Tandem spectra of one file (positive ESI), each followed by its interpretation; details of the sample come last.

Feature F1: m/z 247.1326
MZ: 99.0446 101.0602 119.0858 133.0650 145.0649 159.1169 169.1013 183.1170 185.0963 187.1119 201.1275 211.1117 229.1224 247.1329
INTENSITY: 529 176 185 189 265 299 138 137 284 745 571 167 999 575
annotation: [C5H7O2+] [C5H9O2+] [C9H11+] [C9H9O+] [C10H9O+] [C12H15+ (loss of C3H4O3)] [C13H13+ (loss of C2H6O3)] [C14H15+ (loss of CH2O2 + H2O)] [C13H13O+ (loss of C2H6O2)] [C13H15O+ (loss of C2H4O2)] [C14H17O+ (loss of CH2O2)] [C15H15O+ (loss of 2 H2O)] [C15H17O2+ (loss of H2O)] [C15H19O3+ (precursor)]
Interpretation: Ion formula C15H19O3+; adduct and structure open. (p = 1.00). Observed at 4.0 min.

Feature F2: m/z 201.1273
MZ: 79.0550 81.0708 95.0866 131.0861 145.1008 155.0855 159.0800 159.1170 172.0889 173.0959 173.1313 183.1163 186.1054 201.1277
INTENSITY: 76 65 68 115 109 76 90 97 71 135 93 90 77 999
annotation: [C6H7+] [C6H9+] [C7H11+] [C10H11+ (loss of C4H6O)] [C11H13+ (loss of C3H4O)] [C12H11+ (loss of C2H6O)] [C11H11O+ (loss of C3H6)] [C12H15+ (loss of C2H2O)] [C12H12O+•] [C12H13O+ (loss of C2H4)] - [C14H15+ (loss of H2O)] - [C14H17O+ (precursor)]
Interpretation: Ion formula C14H17O+; adduct and structure open. (p = 0.97). Observed at 4.0 min.
Ranked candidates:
2-ethyl-4,5-dimethyl-2H-naphthalen-1-one, CCC1C=C(C)c2c(C)cccc2C1=O as [M+H]+, p=0.11
3-(1-ethyl-2,3-dihydro-1H-inden-5-yl)prop-2-enal, CCC1CCc2cc(C=CC=O)ccc21 as [M+H]+, p=0.08
CC12C=CC3=CC(=O)CCC3C1CCC2O as [M+H-H2O]+, p=0.06
none of these, p=0.75

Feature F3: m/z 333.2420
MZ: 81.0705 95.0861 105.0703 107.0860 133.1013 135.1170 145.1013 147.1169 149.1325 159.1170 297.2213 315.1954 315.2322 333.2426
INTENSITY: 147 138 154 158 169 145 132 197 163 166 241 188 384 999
annotation: [C6H9+] [C7H11+] [C8H9+] [C8H11+] [C10H13+] [C10H15+] [C11H13+] [C11H15+] [C11H17+] [C12H15+] [C21H29O+ (loss of 2 H2O)] - [C21H31O2+ (loss of H2O)] [C21H33O3+ (precursor)]
Interpretation: Ion formula C21H33O3+; adduct and structure open. (p = 1.00). Observed at 4.0 min.

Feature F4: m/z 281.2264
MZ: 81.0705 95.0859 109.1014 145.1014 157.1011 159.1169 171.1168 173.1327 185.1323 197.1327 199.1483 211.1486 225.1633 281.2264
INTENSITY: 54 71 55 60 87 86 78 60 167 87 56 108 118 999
annotation: [C6H9+] [C7H11+] [C8H13+] [C11H13+] [C12H13+] [C12H15+] [C13H15+] [C13H17+] [C14H17+ (loss of C7H12)] [C15H17+ (loss of C6H12)] [C15H19+ (loss of C6H10)] [C16H19+ (loss of C5H10)] [C17H21+ (loss of C4H8)] [C21H29+ (precursor)]
Interpretation: Ion formula C21H29+; adduct and structure open. (p = 1.00). Observed at 4.0 min.

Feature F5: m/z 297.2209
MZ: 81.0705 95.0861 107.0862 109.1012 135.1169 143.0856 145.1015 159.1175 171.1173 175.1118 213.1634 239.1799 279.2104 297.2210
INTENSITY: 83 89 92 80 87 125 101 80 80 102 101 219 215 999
annotation: [C6H9+] [C7H11+] [C8H11+] [C8H13+] [C10H15+] [C11H11+] [C11H13+] [C12H15+] [C13H15+] [C12H15O+] [C16H21+ (loss of C5H8O)] [C18H23+ (loss of C3H6O)] [C21H27+ (loss of H2O)] [C21H29O+ (precursor)]
Interpretation: Ion formula C21H29O+; adduct and structure open. (p = 1.00). Observed at 4.0 min.

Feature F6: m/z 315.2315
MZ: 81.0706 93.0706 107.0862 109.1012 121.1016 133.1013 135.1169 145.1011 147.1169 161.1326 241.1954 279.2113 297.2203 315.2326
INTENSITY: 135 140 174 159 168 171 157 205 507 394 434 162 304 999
annotation: [C6H9+] [C7H9+] [C8H11+] [C8H13+] [C9H13+] [C10H13+] [C10H15+] [C11H13+] [C11H15+] [C12H17+] [C18H25+ (loss of C3H6O2)] [C21H27+ (loss of 2 H2O)] - [C21H31O2+ (precursor)]
Interpretation: Ion formula C21H31O2+; adduct and structure open. (p = 1.00) May be an in-source fragment of F3. Observed at 4.0 min.

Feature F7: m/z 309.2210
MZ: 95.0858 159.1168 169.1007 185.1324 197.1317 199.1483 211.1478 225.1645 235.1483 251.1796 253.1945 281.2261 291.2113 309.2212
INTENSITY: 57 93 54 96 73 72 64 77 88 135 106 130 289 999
annotation: [C7H11+] [C12H15+] [C13H13+] [C14H17+] - [C15H19+] [C16H19+ (loss of C6H10O)] [C17H21+ (loss of C5H8O)] [C18H19+ (loss of C4H10O)] [C19H23+ (loss of C3H6O)] - [C21H29+ (loss of CO)] [C22H27+ (loss of H2O)] [C22H29O+ (precursor)]
Interpretation: Ion formula C22H29O+; adduct and structure open. (p = 0.97). Observed at 4.0 min.

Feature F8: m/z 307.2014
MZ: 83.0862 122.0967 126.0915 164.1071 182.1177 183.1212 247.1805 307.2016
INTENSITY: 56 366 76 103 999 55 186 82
annotation: [C6H11+] [C8H12N+] [C7H12NO+] [C10H14NO+] [C10H16NO2+] - [C15H23N2O+ (loss of C2H4O2)] [C17H27N2O3+ (precursor)]
Interpretation: Best ion formula, uncertain: C17H27N2O3+. (p = 0.51). Observed at 4.1 min.

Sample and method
Sample origin: Rattus norvegicus
Mass spectrometer: Q Exactive
Study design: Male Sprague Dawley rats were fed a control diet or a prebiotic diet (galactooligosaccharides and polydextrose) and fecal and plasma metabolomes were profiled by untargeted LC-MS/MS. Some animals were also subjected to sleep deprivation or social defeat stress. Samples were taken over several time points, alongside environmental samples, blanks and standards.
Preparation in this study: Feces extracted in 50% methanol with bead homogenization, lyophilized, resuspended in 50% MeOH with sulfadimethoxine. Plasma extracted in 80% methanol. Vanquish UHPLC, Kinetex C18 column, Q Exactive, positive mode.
Time: time point 4
Method: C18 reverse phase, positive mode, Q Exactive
Latitude and longitude as deposited: 42.06 N, 87.67 W
Strain: Sprague Dawley
Sleep: sleep deprivation
Extract: methanol-water methanol-water (1:1)
Material: feces
Treatment: prebiotic diet (GOS and polydextrose)
Study: ONR Primary - Stool and Plasma
Repository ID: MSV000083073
